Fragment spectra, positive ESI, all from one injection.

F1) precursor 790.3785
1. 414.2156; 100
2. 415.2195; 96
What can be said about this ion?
Likely formula C22H26O6 ([2M+NH4]+, ion C44H56NO12+). This ion alone may not settle the call. RT = 0.6 min.
Fragment ions: 414.2156 C28H30O3+•

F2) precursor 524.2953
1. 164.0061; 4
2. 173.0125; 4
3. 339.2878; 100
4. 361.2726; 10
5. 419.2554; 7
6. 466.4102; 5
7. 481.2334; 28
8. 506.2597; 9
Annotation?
The ion is C24H47NO9P+. Class: Glycerophospholipids. RT = 1.3 min.
Fragment ions: 419.2554 C21H40O6P+ | 361.2726 C23H37O3+ | 339.2878 C21H39O3+

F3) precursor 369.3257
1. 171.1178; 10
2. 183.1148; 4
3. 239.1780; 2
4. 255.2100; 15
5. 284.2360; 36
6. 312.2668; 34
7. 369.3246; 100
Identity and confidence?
Likely formula C25H40N2 ([M+H]+, ion C25H41N2+). RT = 1.4 min.
Fragment ions: 369.3246 precursor | 312.2668 C22H34N+ loss of C3H7N | 284.2360 C20H30N+ loss of C5H11N | 255.2100 C19H27+ | 239.1780 C18H23+ | 171.1178 C13H15+

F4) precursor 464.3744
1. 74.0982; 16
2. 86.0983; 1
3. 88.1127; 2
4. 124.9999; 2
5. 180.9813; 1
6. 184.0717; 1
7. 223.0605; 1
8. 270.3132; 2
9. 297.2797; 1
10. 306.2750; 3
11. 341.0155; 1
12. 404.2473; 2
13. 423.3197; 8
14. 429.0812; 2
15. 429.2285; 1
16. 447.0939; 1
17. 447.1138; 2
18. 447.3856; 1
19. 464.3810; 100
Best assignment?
Not annotated. RT = 3.4 min

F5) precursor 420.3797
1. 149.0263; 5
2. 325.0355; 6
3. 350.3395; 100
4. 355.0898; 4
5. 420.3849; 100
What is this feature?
The ion is C27H50NO2+. RT = 4.2 min.
Fragment ions: 420.3849 precursor | 350.3395 C23H44NO+ loss of C4H6O

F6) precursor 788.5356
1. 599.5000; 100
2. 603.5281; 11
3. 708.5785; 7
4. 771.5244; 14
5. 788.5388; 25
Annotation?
Likely formula C42H75O10P ([M+NH4]+, ion C42H79NO10P+). Class: Glycerophospholipids. RT = 5.1 min.
Fragment ions: 788.5388 precursor | 708.5785 C42H78NO7+ loss of HPO3 | 599.5000 C39H67O4+

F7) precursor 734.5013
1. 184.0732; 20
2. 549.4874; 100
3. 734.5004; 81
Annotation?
Likely formula C38H72NO10P ([M+H]+, ion C38H73NO10P+). Class: Glycerophospholipids. RT = 5.2 min.
Fragment ions: 734.5004 precursor | 549.4874 C35H65O4+ | 184.0732 C5H15NO4P+

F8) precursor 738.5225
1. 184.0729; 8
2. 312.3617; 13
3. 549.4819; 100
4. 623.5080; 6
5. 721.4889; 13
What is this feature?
Level 3: PG 32:1 | C38H73O10P | [M+NH4]+. Sum composition; the individual chains are not resolved. RT = 5.3 min.
Fragment ions: 312.3617 C21H46N+

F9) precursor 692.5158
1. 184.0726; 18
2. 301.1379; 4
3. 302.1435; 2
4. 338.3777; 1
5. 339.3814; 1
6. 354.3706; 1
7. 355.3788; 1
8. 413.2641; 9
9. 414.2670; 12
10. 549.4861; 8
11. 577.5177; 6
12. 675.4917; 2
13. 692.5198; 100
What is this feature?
The ion is C37H75NO8P+. Class: Glycerophospholipids. RT = 5.6 min.
Fragment ions: 692.5198 precursor | 675.4917 C37H72O8P+ loss of NH3 | 549.4861 C35H65O4+ | 413.2641 C19H42O7P+ | 354.3706 C23H48NO+ | 338.3777 C23H48N+ | 184.0726 C5H15NO4P+

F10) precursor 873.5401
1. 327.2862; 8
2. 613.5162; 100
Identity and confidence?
Lipid PI 37:4 (C46H81O13P, [M+H]+); chains and positions are not fixed. RT = 5.6 min.
Fragment ions: 613.5162 C40H69O4+

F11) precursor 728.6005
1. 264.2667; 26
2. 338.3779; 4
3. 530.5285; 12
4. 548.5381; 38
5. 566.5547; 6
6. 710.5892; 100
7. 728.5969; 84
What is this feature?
The ion is C42H82NO8+. Class: Sphingolipids. RT = 5.7 min.
Fragment ions: 728.5969 precursor | 710.5892 C42H80NO7+ loss of H2O | 548.5381 C36H70NO2+ | 530.5285 C36H68NO+ | 338.3779 C23H48N+ | 264.2667 C18H34N+

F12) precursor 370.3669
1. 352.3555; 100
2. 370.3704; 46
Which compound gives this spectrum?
The ion is C23H48NO2+. RT = 5.8 min.
Fragment ions: 370.3704 precursor | 352.3555 C23H46NO+ loss of H2O

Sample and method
Organism or sample type: Mus musculus
Time: 16 weeks of age
Material: dorsal root ganglia
Strain: C57BL/6
Treatment: control diet
Project: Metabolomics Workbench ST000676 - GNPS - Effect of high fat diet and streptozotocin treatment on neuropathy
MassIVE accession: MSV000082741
